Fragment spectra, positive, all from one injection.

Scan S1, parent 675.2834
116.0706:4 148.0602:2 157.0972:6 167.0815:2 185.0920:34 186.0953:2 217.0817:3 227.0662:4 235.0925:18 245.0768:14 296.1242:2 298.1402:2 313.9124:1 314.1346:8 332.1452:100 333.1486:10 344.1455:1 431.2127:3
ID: Ion formula C27H43N6O14+; adduct and structure open. Observed at 67 s.
Peak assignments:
m/z 116.0706 C5H10NO2+
m/z 157.0972 C7H13N2O2+
m/z 185.0920 C8H13N2O3+
m/z 235.0925 C8H15N2O6+
m/z 314.1346 C13H20N3O6+

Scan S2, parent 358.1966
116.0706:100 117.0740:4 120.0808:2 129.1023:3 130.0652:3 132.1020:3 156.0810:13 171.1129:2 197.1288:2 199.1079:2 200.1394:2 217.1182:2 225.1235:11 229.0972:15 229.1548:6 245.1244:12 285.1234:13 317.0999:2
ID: C16H28N3O6+; most likely C16H27N3O6 as [M+H]+. No structure assigned. Observed at 146 s.
Peak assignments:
m/z 116.0706 C5H10NO2+
m/z 156.0810 C11H10N+
m/z 225.1235 C11H17N2O3+
m/z 229.0972 C13H13N2O2+
m/z 229.1548 C11H21N2O3+
Structure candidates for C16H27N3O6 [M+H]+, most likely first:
Glu-Ile-Pro, CCC(C)C(NC(=O)C(N)CCC(=O)O)C(=O)N1CCCC1C(=O)O: 0.05
Glu-Leu-Pro, CC(C)CC(NC(=O)C(N)CCC(=O)O)C(=O)N1CCCC1C(=O)O: 0.05
none of these: 0.90

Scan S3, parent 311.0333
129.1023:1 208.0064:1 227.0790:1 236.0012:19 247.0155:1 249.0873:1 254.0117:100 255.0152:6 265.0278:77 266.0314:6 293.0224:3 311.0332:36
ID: C12H11N2O6S+; most likely C12H10N2O6S as [M+H]+. No structure assigned. Class: Carboxylic acids and derivatives. Observed at 156 s.
Peak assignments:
m/z 236.0012 C10H6NO4S+ loss of C2H5NO2
m/z 254.0117 C10H8NO5S+ loss of C2H3NO
m/z 265.0278 C11H9N2O4S+ loss of CH2O2
m/z 311.0332 C12H11N2O6S+ (precursor)

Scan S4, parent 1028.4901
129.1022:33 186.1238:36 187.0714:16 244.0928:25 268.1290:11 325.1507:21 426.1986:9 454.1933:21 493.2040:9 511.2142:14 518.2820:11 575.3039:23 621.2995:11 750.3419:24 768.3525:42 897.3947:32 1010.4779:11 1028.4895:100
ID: No confident match or formula. Observed at 157 s.

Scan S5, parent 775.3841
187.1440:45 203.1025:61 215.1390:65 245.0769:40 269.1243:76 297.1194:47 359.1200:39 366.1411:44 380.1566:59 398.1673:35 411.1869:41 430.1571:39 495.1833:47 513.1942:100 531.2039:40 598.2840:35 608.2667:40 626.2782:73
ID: Unknown. Observed at 173 s.

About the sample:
Organism or sample type: Streptomyces sp.
Mass spectrometer: Q Exactive
Material: culture extract
Method: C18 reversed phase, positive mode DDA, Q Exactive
Medium: ISP-2 agar
Extract: methanol
Time: 14 days
Study: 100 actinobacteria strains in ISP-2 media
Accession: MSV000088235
